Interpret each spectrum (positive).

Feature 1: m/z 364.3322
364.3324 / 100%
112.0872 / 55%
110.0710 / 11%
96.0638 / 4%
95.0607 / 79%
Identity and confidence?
Ion C22H42N3O+, likely [M+H]+ of C22H41N3O; structure open. Confidence 0.99. RT = 607 s.
Assigned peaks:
- m/z 364.3324 C22H42N3O+ (precursor)
- m/z 112.0872 C5H10N3+
- m/z 110.0710 C5H8N3+
- m/z 95.0607 C5H7N2+

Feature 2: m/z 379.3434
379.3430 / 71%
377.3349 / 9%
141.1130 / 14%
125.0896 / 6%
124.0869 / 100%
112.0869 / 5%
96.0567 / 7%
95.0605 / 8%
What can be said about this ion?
Ion C22H43N4O+, likely [M+H]+ of C22H42N4O; structure open. Class: Fatty Acyls. Confidence 0.97. RT = 612 s.
Assigned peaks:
- m/z 379.3430 C22H43N4O+ (precursor)
- m/z 141.1130 C6H13N4+
- m/z 124.0869 C6H10N3+
- m/z 112.0869 C5H10N3+
- m/z 96.0567 C4H6N3+
- m/z 95.0605 C5H7N2+
Structure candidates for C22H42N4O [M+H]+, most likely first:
- CCCCCCCCCCCCCCCC(=O)NCCCc1cnc(N)[nH]1 (in silico), p=20%
- other, p=80%

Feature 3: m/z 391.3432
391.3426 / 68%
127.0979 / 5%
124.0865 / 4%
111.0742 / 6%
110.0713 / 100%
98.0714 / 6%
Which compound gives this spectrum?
Ion C23H43N4O+, likely [M+H]+ of C23H42N4O; structure open. Confidence 0.93. RT = 616 s.
Assigned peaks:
- m/z 391.3426 C23H43N4O+ (precursor)
- m/z 127.0979 C5H11N4+
- m/z 110.0713 C5H8N3+
- m/z 98.0714 C4H8N3+
Structure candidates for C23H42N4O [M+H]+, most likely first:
- CCCCCCCCC=CCCCCCCCC(=O)NCCc1cnc(N)[nH]1 (in silico), p=18%
- other, p=82%

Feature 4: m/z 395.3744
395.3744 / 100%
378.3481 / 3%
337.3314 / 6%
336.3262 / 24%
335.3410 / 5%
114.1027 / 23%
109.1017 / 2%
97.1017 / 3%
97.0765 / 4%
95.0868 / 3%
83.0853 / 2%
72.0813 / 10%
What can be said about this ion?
Ion C23H47N4O+, likely [M+H]+ of C23H46N4O; structure open. Confidence 0.95. RT = 635 s.
Assigned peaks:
- m/z 395.3744 C23H47N4O+ (precursor)
- m/z 378.3481 C23H44N3O+ (NH3 lost)
- m/z 336.3262 C22H42NO+ (CH5N3 lost)
- m/z 114.1027 C5H12N3+
- m/z 109.1017 C8H13+
- m/z 97.1017 C7H13+
- m/z 97.0765 C5H9N2+
- m/z 95.0868 C7H11+
- m/z 83.0853 C6H11+
- m/z 72.0813 C4H10N+

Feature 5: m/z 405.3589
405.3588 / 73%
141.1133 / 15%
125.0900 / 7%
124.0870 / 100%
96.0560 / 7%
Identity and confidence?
Ion C24H45N4O+, likely [M+H]+ of C24H44N4O; structure open. Confidence 0.98. RT = 642 s.
Assigned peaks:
- m/z 405.3588 C24H45N4O+ (precursor)
- m/z 141.1133 C6H13N4+
- m/z 124.0870 C6H10N3+
- m/z 96.0560 C4H6N3+
Structure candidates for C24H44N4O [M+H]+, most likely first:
- CCCCCCCCC=CCCCCCCCC(=O)NCCCc1cnc(N)[nH]1 (in silico), p=20%
- other, p=80%

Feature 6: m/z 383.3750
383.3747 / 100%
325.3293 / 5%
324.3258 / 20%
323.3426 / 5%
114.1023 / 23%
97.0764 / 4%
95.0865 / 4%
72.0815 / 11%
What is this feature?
Ion C22H47N4O+, likely [M+H]+ of C22H46N4O; structure open. Confidence 0.99. RT = 646 s.
Assigned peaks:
- m/z 383.3747 C22H47N4O+ (precursor)
- m/z 323.3426 C21H43N2+ (CH4N2O lost)
- m/z 114.1023 C5H12N3+
- m/z 97.0764 C5H9N2+
- m/z 95.0865 C7H11+
- m/z 72.0815 C4H10N+
Structure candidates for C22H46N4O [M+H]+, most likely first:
- CCCCCCCCCCCCCCCCC(=O)NCCCCNC(=N)N (in silico), p=16%
- other, p=84%

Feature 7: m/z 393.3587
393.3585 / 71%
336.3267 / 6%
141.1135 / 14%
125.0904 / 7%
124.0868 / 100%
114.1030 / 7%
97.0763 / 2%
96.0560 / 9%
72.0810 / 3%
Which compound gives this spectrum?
Ion C23H45N4O+, likely [M+H]+ of C23H44N4O; structure open. Confidence 0.97. RT = 653 s.
Assigned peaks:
- m/z 393.3585 C23H45N4O+ (precursor)
- m/z 336.3267 C22H42NO+ (CH3N3 lost)
- m/z 141.1135 C6H13N4+
- m/z 124.0868 C6H10N3+
- m/z 114.1030 C5H12N3+
- m/z 96.0560 C4H6N3+
Structure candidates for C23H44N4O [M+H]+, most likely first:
- CCCCCCCCCCCCCCCCC(=O)NCCCc1cnc(N)[nH]1 (in silico), p=22%
- other, p=78%

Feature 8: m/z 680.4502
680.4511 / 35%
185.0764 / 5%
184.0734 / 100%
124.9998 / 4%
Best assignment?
Ion formula C34H67NO10P+; adduct and structure open. Confidence 0.99. RT = 755 s.
Assigned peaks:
- m/z 680.4511 C34H67NO10P+ (precursor)
- m/z 184.0734 C5H15NO4P+

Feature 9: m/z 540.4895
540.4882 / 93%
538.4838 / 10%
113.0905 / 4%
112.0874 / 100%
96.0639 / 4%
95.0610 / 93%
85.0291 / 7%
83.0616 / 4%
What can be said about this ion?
Ion C35H62N3O+, likely [M+H]+ of C35H61N3O; structure open. Confidence 0.98. RT = 978 s.
Assigned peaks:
- m/z 112.0874 C5H10N3+
- m/z 95.0610 C5H7N2+

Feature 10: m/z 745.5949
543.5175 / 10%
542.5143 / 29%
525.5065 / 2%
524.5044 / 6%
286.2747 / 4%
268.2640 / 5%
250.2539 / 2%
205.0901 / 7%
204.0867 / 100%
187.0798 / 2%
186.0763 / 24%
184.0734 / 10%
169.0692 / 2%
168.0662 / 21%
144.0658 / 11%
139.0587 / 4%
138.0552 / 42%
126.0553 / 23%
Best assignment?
Ion C41H81N2O9+, likely [M+H]+ of C41H80N2O9; structure open. Confidence 0.92. RT = 1028 s.
Assigned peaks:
- m/z 542.5143 C33H68NO4+
- m/z 524.5044 C33H66NO3+
- m/z 286.2747 C17H36NO2+
- m/z 268.2640 C17H34NO+
- m/z 204.0867 C8H14NO5+
- m/z 186.0763 C8H12NO4+
- m/z 184.0734 C9H12O4+•
- m/z 168.0662 C8H10NO3+
- m/z 144.0658 C6H10NO3+
- m/z 138.0552 C7H8NO2+
- m/z 126.0553 C6H8NO2+
Structure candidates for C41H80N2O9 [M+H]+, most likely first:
- CCCCCCCCCCCCCCCC(=O)NC(COC1OC(CO)C(O)C(O)C1NC(C)=O)C(O)C(O)CCCCCCCCCCC(C)C (in silico), p=22%
- other, p=78%

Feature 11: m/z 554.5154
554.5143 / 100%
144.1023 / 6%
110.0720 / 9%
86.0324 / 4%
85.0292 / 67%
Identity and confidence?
Ion formula C34H68NO4+; adduct and structure open. Class: Fatty Acyls. Confidence 0.99. RT = 1029 s.
Assigned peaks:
- m/z 554.5143 C34H68NO4+ (precursor)
- m/z 144.1023 C7H14NO2+
- m/z 85.0292 C4H5O2+

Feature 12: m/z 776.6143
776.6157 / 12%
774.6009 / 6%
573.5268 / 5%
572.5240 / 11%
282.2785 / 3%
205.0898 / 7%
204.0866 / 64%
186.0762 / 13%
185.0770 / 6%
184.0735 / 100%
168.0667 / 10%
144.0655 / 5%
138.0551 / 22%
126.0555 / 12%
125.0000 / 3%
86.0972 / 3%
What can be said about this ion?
Fragments are those of a phosphatidylcholine. Mass fits PC 35:0, C43H86NO8P, as [M+H]+. RT = 1031 s.
Assigned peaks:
- m/z 776.6157 C43H87NO8P+ (precursor)
- m/z 204.0866 C8H14NO5+
- m/z 184.0735 C5H15NO4P+
- m/z 168.0667 C8H10NO3+
- m/z 144.0655 C6H10NO3+
- m/z 138.0551 C7H8NO2+
- m/z 126.0555 C6H8NO2+

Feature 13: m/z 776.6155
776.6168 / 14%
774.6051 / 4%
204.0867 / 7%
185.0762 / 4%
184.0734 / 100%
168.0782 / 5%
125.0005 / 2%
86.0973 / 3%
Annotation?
PC 35:0, C43H86NO8P, [M+H]+; phosphatidylcholine by its class-specific fragments. Only the total of carbons and double bonds is known. RT = 1066 s.
Assigned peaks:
- m/z 776.6168 C43H87NO8P+ (precursor)
- m/z 204.0867 C8H14NO5+
- m/z 184.0734 C5H15NO4P+
- m/z 168.0782 C5H15NO3P+

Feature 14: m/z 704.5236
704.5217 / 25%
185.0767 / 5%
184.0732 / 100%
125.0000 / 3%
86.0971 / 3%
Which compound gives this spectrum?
Ion C38H75NO8P+, likely [M+H]+ of C38H74NO8P; structure open. Confidence 0.96. RT = 1069 s.
Assigned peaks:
- m/z 704.5217 C38H75NO8P+ (precursor)
- m/z 184.0732 C5H15NO4P+

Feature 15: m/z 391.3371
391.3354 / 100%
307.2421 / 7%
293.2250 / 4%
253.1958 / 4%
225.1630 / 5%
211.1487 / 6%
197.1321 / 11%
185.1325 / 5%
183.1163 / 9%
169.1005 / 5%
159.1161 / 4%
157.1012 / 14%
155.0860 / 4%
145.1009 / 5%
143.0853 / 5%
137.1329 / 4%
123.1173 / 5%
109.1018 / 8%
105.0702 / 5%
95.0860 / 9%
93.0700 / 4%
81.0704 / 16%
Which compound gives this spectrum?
Ion formula C29H43+; adduct and structure open. Confidence 0.98. RT = 1084 s.
Assigned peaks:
- m/z 391.3354 C29H43+ (precursor)
- m/z 307.2421 C23H31+ (C6H12 lost)
- m/z 253.1958 C19H25+
- m/z 211.1487 C16H19+
- m/z 197.1321 C15H17+
- m/z 185.1325 C14H17+
- m/z 157.1012 C12H13+
- m/z 155.0860 C12H11+
- m/z 145.1009 C11H13+
- m/z 143.0853 C11H11+
- m/z 137.1329 C10H17+
- m/z 123.1173 C9H15+
- m/z 109.1018 C8H13+
- m/z 105.0702 C8H9+
- m/z 95.0860 C7H11+
- m/z 93.0700 C7H9+
- m/z 81.0704 C6H9+

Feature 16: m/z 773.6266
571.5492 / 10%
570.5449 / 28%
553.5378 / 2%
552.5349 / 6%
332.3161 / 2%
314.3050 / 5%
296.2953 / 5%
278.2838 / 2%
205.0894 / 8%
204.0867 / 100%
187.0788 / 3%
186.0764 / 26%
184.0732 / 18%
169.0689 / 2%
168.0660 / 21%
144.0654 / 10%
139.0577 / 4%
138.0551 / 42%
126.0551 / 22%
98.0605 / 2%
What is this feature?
Ion C43H85N2O9+, likely [M+H]+ of C43H84N2O9; structure open. Class: Organooxygen compounds. Confidence 0.91. RT = 1092 s.
Assigned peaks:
- m/z 552.5349 C35H70NO3+
- m/z 296.2953 C19H38NO+
- m/z 204.0867 C8H14NO5+
- m/z 186.0764 C8H12NO4+
- m/z 184.0732 C9H12O4+•
- m/z 168.0660 C8H10NO3+
- m/z 144.0654 C6H10NO3+
- m/z 138.0551 C7H8NO2+
- m/z 126.0551 C6H8NO2+
Structure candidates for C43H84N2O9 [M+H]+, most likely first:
- CCCCCCCCCCCCCCCC(=O)NC(COC1OC(CO)C(O)C(O)C1NC(C)=O)C(O)C(O)CCCCCCCCCCCCC(C)C (in silico), p=11%
- other, p=89%

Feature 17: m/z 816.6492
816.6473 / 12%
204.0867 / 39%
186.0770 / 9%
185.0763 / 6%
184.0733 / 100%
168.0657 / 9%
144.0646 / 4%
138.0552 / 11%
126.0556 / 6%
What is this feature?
Lipid: PC 38:1 (C46H90NO8P, [M+H]+). Sum composition; the individual chains are not resolved. RT = 1475 s.
Assigned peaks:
- m/z 816.6473 C46H91NO8P+ (precursor)
- m/z 204.0867 C8H14NO5+
- m/z 184.0733 C5H15NO4P+
- m/z 168.0657 C8H10NO3+
- m/z 138.0552 C7H8NO2+
- m/z 126.0556 C6H8NO2+

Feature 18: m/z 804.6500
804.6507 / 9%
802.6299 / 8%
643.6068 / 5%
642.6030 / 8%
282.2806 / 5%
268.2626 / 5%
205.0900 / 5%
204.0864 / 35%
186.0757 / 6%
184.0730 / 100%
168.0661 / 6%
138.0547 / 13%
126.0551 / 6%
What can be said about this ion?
[M+H]+ of PC 37:0, C45H90NO8P (rule-based lipid annotation). Sum composition; the individual chains are not resolved. RT = 1476 s.
Assigned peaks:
- m/z 804.6507 C45H91NO8P+ (precursor)
- m/z 642.6030 C39H80NO5+
- m/z 282.2806 C18H36NO+
- m/z 204.0864 C8H14NO5+
- m/z 184.0730 C5H15NO4P+
- m/z 168.0661 C8H10NO3+
- m/z 138.0547 C7H8NO2+
- m/z 126.0551 C6H8NO2+

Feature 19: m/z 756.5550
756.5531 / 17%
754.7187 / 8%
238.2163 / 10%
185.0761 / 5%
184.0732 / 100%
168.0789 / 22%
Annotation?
Level 3: PC 34:3 | C42H78NO8P | [M+H]+. RT = 1484 s.
Assigned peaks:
- m/z 756.5531 C42H79NO8P+ (precursor)
- m/z 238.2163 C15H28NO+
- m/z 184.0732 C5H15NO4P+
- m/z 168.0789 C5H15NO3P+

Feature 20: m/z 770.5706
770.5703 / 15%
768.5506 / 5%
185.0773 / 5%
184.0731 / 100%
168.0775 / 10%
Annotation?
Ion C43H81NO8P+, likely [M+H]+ of C43H80NO8P; structure open. Class: Glycerophospholipids. Confidence 0.93. RT = 1490 s.
Assigned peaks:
- m/z 770.5703 C43H81NO8P+ (precursor)
- m/z 184.0731 C5H15NO4P+

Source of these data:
Species: Suberea (sponge)
Study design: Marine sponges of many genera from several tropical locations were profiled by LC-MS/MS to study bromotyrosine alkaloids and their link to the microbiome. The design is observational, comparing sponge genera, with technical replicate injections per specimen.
Setting: Solomon Islands
Extract: dichloromethane-methanol (1:1)
Material: frozen sponge tissue
Method: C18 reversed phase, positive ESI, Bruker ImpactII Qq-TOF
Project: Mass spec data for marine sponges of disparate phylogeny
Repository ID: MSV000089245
